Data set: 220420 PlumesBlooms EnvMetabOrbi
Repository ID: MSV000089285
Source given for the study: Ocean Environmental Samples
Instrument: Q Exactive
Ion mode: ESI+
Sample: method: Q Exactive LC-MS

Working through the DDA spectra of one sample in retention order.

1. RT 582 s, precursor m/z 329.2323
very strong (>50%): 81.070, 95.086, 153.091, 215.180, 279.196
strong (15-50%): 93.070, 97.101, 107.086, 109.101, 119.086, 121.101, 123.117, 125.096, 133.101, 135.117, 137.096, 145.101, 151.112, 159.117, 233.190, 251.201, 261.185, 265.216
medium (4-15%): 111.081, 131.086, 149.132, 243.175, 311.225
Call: Level 3: related to the [M+H]+ ion of a known compound, O=C(O)CCCCCCCCCCC(=O)CCCCC(=O)O, with +CH2 (+14.0157 Da). That gives C18H32O5 ([M+H]+). Treat the relationship as a lead only.
Assigned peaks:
  279.196 C17H27O3+
  265.216 C17H29O2+
  261.185 C17H25O2+
  251.201 C16H27O2+
  243.175 C17H23O+
  233.190 C16H25O+
  215.180 C16H23+
  159.117 C12H15+
  151.112 C10H15O+
  149.132 C11H17+
  145.101 C11H13+
  137.096 C9H13O+
  135.117 C10H15+
  133.101 C10H13+
  131.086 C10H11+
  125.096 C8H13O+
  123.117 C9H15+
  121.101 C9H13+
  119.086 C9H11+
  111.081 C7H11O+
  109.101 C8H13+
  107.086 C8H11+
  97.101 C7H13+
  95.086 C7H11+
  93.070 C7H9+
  81.070 C6H9+

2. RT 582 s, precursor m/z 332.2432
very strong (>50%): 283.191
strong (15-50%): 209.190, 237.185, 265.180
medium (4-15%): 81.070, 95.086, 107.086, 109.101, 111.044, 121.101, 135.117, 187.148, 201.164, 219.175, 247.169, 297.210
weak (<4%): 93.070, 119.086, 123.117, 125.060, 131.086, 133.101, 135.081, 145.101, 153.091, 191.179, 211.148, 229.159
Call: Likely formula C17H30O5 ([M+NH4]+, ion C17H34NO5+).
Assigned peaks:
  283.191 C16H27O4+
  265.180 C16H25O3+
  247.169 C16H23O2+
  237.185 C15H25O2+
  219.175 C15H23O+
  209.190 C14H25O+
  201.164 C15H21+
  187.148 C14H19+
  135.117 C10H15+
  121.101 C9H13+
  111.044 C6H7O2+
  109.101 C8H13+
  107.086 C8H11+
  95.086 C7H11+
  81.070 C6H9+

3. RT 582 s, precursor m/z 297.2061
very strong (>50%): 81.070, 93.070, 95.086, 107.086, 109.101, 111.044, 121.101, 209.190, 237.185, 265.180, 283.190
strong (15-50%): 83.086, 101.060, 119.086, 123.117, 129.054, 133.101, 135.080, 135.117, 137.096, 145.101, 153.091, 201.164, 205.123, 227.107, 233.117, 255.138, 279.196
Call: Composition C17H29O4+; not identified further.
Assigned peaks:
  283.190 C16H27O4+
  279.196 C17H27O3+
  265.180 C16H25O3+
  237.185 C15H25O2+
  209.190 C14H25O+
  201.164 C15H21+
  153.091 C9H13O2+
  145.101 C11H13+
  137.096 C9H13O+
  135.117 C10H15+
  135.080 C9H11O+
  133.101 C10H13+
  129.054 C6H9O3+
  123.117 C9H15+
  121.101 C9H13+
  119.086 C9H11+
  111.044 C6H7O2+
  109.101 C8H13+
  107.086 C8H11+
  101.060 C5H9O2+
  95.086 C7H11+
  93.070 C7H9+
  83.086 C6H11+
  81.070 C6H9+

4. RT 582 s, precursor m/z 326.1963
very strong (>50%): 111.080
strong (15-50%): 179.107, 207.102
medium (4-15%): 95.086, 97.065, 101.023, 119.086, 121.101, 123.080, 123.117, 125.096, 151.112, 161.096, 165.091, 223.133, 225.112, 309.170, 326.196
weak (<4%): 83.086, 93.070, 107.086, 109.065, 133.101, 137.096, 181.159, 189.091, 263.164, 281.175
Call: Tentative composition C17H28NO5+.
Assigned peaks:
  326.196 precursor
  309.170 C17H25O5+
  225.112 C12H17O4+
  223.133 C13H19O3+
  207.102 C12H15O3+
  179.107 C11H15O2+
  165.091 C10H13O2+
  161.096 C11H13O+
  151.112 C10H15O+
  125.096 C8H13O+
  123.117 C9H15+
  123.080 C8H11O+
  121.101 C9H13+
  119.086 C9H11+
  111.080 C7H11O+
  101.023 C4H5O3+
  97.065 C6H9O+
  95.086 C7H11+

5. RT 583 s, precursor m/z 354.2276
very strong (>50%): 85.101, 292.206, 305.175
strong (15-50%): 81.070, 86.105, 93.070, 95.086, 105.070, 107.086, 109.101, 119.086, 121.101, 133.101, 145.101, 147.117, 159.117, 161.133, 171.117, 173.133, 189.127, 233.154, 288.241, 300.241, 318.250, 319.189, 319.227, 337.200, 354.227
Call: Likely formula C19H28O5 ([M+NH4]+, ion C19H32NO5+).
Assigned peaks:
  354.227 precursor
  305.175 C18H25O4+
  233.154 C15H21O2+
  189.127 C13H17O+
  173.133 C13H17+
  171.117 C13H15+
  161.133 C12H17+
  159.117 C12H15+
  147.117 C11H15+
  145.101 C11H13+
  133.101 C10H13+
  121.101 C9H13+
  119.086 C9H11+
  109.101 C8H13+
  107.086 C8H11+
  105.070 C8H9+
  95.086 C7H11+
  93.070 C7H9+
  85.101 C6H13+
  81.070 C6H9+
